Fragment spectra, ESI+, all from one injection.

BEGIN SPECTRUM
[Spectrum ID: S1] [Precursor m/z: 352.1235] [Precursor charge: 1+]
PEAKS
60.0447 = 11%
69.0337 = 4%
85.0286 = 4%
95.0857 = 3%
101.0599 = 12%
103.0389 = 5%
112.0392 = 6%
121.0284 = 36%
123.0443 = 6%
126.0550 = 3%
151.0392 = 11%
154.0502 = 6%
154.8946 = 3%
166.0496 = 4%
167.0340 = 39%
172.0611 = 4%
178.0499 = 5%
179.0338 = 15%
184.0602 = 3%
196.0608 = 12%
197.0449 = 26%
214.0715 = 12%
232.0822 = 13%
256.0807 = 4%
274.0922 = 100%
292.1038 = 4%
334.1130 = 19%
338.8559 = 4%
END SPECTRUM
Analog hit: N-acetylneuraminate | CC(O)=NC1C(O)CC(O)(C(=O)O)OC1C(O)C(O)CO | [M+H]+ | delta +42.0106 | +C2H2O. Likely C13H21NO10, observed as [M+H]+. The formula is firmer than the structure. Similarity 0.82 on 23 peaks. Elutes at 0.5 min.
Annotated peaks: 334.1130 C13H20NO9+ (loss of H2O); 292.1038 C11H18NO8+ (loss of C2H4O2); 274.0922 C11H16NO7+ (loss of C2H6O3); 256.0807 C11H14NO6+ (loss of C2H8O4); 232.0822 C9H14NO6+; 214.0715 C9H12NO5+; 184.0602 C8H10NO4+; 179.0338 C9H7O4+; 178.0499 C9H8NO3+; 172.0611 C7H10NO4+; 167.0340 C8H7O4+; 166.0496 C8H8NO3+; 154.0502 C7H8NO3+; 151.0392 C8H7O3+; 126.0550 C6H8NO2+; 123.0443 C7H7O2+; 121.0284 C7H5O2+; 112.0392 C5H6NO2+; 103.0389 C4H7O3+; 85.0286 C4H5O2+; 60.0447 C2H6NO+

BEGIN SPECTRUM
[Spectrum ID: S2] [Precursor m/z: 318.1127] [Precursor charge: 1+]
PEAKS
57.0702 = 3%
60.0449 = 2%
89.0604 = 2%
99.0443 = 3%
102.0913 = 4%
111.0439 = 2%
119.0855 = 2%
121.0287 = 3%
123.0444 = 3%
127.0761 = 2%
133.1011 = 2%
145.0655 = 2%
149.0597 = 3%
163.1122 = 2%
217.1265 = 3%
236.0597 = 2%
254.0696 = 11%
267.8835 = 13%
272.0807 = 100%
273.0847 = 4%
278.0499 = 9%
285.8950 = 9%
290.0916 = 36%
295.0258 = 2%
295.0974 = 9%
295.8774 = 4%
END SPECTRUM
Unknown. Elutes at 0.5 min.

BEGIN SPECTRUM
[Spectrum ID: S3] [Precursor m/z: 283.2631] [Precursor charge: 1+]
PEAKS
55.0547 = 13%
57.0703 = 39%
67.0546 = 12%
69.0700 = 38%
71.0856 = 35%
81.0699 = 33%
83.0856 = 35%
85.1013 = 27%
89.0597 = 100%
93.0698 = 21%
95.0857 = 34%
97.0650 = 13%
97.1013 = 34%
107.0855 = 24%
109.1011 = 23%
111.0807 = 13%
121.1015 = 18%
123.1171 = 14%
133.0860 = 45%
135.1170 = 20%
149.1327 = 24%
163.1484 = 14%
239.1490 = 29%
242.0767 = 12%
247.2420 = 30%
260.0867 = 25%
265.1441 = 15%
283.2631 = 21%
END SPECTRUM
Composition C18H35O2+; not identified further. Elutes at 2.5 min.
Annotated peaks: 283.2631 C18H35O2+ (precursor); 247.2420 C18H31+ (loss of 2 H2O); 149.1327 C11H17+; 135.1170 C10H15+; 123.1171 C9H15+; 121.1015 C9H13+; 111.0807 C7H11O+; 109.1011 C8H13+; 107.0855 C8H11+; 97.1013 C7H13+; 97.0650 C6H9O+; 95.0857 C7H11+; 93.0698 C7H9+; 85.1013 C6H13+; 83.0856 C6H11+; 81.0699 C6H9+; 71.0856 C5H11+; 69.0700 C5H9+; 67.0546 C5H7+; 57.0703 C4H9+; 55.0547 C4H7+

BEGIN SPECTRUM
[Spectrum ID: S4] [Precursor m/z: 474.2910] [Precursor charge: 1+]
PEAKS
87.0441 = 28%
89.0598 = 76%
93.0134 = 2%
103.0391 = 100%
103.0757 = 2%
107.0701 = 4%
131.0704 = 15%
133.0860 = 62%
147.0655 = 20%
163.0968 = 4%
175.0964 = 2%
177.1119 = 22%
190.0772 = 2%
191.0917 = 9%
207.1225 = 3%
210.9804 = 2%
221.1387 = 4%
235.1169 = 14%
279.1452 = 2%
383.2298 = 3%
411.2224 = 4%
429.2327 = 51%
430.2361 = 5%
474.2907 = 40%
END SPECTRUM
Likely formula C20H40O11 ([M+NH4]+, ion C20H44NO11+). Elutes at 2.9 min.
Annotated peaks: 474.2907 C20H44NO11+ (precursor); 429.2327 C18H37O11+ (loss of C2H7N); 235.1169 C10H19O6+; 191.0917 C8H15O5+; 177.1119 C8H17O4+; 147.0655 C6H11O4+; 133.0860 C6H13O3+; 131.0704 C6H11O3+; 103.0391 C4H7O3+; 89.0598 C4H9O2+; 87.0441 C4H7O2+
Candidates for C20H40O11 [M+NH4]+, with the chance of each: CCOC(=O)COCCOCCOCCOCCOCCOCCOCCOCCO (in silico): 0.19; something else: 0.81

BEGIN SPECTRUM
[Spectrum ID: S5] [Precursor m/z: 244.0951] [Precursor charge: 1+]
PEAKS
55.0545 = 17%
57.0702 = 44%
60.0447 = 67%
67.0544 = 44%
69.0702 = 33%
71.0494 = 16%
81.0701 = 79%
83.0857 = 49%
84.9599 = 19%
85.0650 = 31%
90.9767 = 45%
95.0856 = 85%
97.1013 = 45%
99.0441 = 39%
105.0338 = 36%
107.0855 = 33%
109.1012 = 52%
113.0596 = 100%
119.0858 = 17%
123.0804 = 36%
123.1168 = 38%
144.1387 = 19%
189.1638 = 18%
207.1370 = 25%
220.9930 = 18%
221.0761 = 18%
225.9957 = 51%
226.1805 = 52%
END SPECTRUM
Composition C12H15NNaO3+; not identified further. Another ion of the same compound would help confirm this. Elutes at 0.9 min.
Annotated peaks: 123.1168 C9H15+; 123.0804 C8H11O+; 119.0858 C9H11+; 113.0596 C6H9O2+; 109.1012 C8H13+; 107.0855 C8H11+; 105.0338 C7H5O+; 99.0441 C5H7O2+; 97.1013 C7H13+; 95.0856 C7H11+; 85.0650 C5H9O+; 83.0857 C6H11+; 81.0701 C6H9+; 71.0494 C4H7O+; 69.0702 C5H9+; 67.0544 C5H7+; 60.0447 C2H6NO+; 57.0702 C4H9+; 55.0545 C4H7+

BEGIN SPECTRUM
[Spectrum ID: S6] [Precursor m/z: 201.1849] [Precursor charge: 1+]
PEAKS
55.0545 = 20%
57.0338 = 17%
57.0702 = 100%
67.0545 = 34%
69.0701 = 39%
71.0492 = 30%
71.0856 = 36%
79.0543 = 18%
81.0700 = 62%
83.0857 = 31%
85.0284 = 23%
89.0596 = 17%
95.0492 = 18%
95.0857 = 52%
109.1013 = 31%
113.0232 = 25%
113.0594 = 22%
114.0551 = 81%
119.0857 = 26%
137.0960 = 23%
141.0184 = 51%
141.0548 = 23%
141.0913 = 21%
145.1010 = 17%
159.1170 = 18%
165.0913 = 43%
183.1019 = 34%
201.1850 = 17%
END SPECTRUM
Composition C12H25O2+; not identified further. Elutes at 0.2 min.
Annotated peaks: 201.1850 C12H25O2+ (precursor); 109.1013 C8H13+ (loss of C4H12O2); 95.0857 C7H11+; 83.0857 C6H11+; 81.0700 C6H9+; 79.0543 C6H7+; 71.0856 C5H11+; 71.0492 C4H7O+; 69.0701 C5H9+; 67.0545 C5H7+; 57.0702 C4H9+; 57.0338 C3H5O+; 55.0545 C4H7+

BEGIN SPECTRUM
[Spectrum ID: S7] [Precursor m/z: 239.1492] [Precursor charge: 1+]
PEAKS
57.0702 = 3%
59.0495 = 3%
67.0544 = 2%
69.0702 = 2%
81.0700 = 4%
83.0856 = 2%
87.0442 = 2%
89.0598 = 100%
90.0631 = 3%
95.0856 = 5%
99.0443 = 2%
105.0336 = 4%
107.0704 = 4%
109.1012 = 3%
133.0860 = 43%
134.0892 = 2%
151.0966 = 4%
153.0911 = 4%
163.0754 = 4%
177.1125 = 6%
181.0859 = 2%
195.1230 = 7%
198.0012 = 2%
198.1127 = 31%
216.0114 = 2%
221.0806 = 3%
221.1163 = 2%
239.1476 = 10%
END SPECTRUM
Composition C10H23O6+; not identified further. Possibly formed in the source. Elutes at 0.6 min.
Annotated peaks: 239.1476 C10H23O6+ (precursor); 195.1230 C8H19O5+ (loss of C2H4O); 177.1125 C8H17O4+ (loss of C2H6O2); 151.0966 C6H15O4+ (loss of C4H8O2); 133.0860 C6H13O3+; 107.0704 C4H11O3+; 95.0856 C7H11+; 89.0598 C4H9O2+

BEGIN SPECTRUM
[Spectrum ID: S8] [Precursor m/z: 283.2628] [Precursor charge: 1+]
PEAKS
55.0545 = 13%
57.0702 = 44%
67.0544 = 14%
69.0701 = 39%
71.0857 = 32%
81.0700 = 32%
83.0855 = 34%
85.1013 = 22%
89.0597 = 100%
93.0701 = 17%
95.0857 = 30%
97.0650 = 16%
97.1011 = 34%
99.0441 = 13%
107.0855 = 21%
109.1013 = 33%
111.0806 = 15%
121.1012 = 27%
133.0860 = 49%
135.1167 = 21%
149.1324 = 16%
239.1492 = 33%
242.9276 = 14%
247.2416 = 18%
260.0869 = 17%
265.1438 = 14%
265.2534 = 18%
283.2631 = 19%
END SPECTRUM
Composition C18H35O2+; not identified further. Elutes at 0.4 min.
Annotated peaks: 283.2631 C18H35O2+ (precursor); 265.2534 C18H33O+ (loss of H2O); 247.2416 C18H31+ (loss of 2 H2O); 149.1324 C11H17+; 135.1167 C10H15+; 121.1012 C9H13+; 111.0806 C7H11O+; 109.1013 C8H13+; 107.0855 C8H11+; 99.0441 C5H7O2+; 97.1011 C7H13+; 97.0650 C6H9O+; 95.0857 C7H11+; 93.0701 C7H9+; 85.1013 C6H13+; 83.0855 C6H11+; 81.0700 C6H9+; 71.0857 C5H11+; 69.0701 C5H9+; 67.0544 C5H7+; 57.0702 C4H9+; 55.0545 C4H7+

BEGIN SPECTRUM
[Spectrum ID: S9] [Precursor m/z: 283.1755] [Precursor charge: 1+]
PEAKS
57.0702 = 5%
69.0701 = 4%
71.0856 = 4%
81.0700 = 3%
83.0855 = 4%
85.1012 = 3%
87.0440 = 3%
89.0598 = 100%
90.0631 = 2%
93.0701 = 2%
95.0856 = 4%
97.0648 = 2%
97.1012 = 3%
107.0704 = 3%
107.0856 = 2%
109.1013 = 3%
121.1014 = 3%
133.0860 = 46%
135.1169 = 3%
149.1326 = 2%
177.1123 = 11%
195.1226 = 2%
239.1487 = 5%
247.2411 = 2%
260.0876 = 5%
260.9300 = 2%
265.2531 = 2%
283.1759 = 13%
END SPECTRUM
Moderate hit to Hexaethylene glycol, OCCOCCOCCOCCOCCOCCO; C12H26O7 as [M+H]+. The formula is firmer than the structure. Class: Organooxygen compounds. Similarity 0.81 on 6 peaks. Elutes at 0.9 min.
Annotated peaks: 283.1759 C12H27O7+ (precursor); 239.1487 C10H23O6+ (loss of C2H4O); 195.1226 C8H19O5+ (loss of C4H8O2); 177.1123 C8H17O4+; 133.0860 C6H13O3+; 89.0598 C4H9O2+; 87.0440 C4H7O2+

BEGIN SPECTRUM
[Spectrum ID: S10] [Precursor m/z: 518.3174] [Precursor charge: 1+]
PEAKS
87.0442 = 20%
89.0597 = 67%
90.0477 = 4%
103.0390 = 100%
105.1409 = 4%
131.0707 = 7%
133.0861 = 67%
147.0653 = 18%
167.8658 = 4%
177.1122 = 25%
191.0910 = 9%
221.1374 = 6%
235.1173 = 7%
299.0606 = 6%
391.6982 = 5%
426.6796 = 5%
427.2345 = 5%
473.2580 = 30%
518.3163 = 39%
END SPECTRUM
Likely formula C22H44O12 ([M+NH4]+, ion C22H48NO12+). Likely class: Carboxylic acids and derivatives. Elutes at 3.1 min.
Annotated peaks: 518.3163 C22H48NO12+ (precursor); 473.2580 C20H41O12+ (loss of C2H7N); 235.1173 C10H19O6+; 191.0910 C8H15O5+; 177.1122 C8H17O4+; 147.0653 C6H11O4+; 133.0861 C6H13O3+; 131.0707 C6H11O3+; 103.0390 C4H7O3+; 89.0597 C4H9O2+; 87.0442 C4H7O2+
Candidates for C22H44O12 [M+NH4]+, with the chance of each: CCOC(=O)COCCOCCOCCOCCOCCOCCOCCOCCOCCO (in silico): 0.20; COC(=O)CCOCCOCCOCCOCCOCCOCCOCCOCCOCCO: 0.03; something else: 0.77

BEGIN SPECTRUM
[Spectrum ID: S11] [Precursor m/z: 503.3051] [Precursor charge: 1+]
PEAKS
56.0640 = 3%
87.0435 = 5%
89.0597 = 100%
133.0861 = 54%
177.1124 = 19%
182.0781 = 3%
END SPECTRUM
[M+H]+ of C22H46O12: undecaethylene glycol, OCCOCCOCCOCCOCCOCCOCCOCCOCCOCCOCCO. Likely class: Organooxygen compounds. Elutes at 3.2 min.
Annotated peaks: 177.1124 C8H17O4+ (*CCOCCOCCOCCO); 133.0861 C6H13O3+ (*CCOCCOCCO); 89.0597 C4H9O2+ (*CCOCCO); 87.0435 C4H7O2+
Candidates for C22H46O12 [M+H]+, with the chance of each: undecaethylene glycol, OCCOCCOCCOCCOCCOCCOCCOCCOCCOCCOCCO: 0.95; something else: 0.05

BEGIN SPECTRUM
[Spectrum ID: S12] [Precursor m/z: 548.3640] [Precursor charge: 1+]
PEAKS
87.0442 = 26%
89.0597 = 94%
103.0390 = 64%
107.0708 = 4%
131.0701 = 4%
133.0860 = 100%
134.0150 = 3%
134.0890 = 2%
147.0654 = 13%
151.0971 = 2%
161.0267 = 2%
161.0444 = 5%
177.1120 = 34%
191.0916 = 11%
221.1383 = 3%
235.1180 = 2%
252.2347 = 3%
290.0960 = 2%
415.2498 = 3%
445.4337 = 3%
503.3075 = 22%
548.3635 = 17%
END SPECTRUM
Likely formula C24H50O12 ([M+NH4]+, ion C24H54NO12+). Likely class: Organooxygen compounds. Elutes at 3.1 min.
Annotated peaks: 548.3635 C24H54NO12+ (precursor); 503.3075 C22H47O12+ (loss of C2H7N); 191.0916 C8H15O5+; 177.1120 C8H17O4+; 161.0444 C6H9O5+; 147.0654 C6H11O4+; 133.0860 C6H13O3+; 131.0701 C6H11O3+; 103.0390 C4H7O3+; 89.0597 C4H9O2+; 87.0442 C4H7O2+

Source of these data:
Instrument: Q Exactive
Method: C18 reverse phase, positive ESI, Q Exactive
Run type: blank
Title: Chemical and Genetic Fungal Diversity
Keywords: LCMS, ALTERNARIA
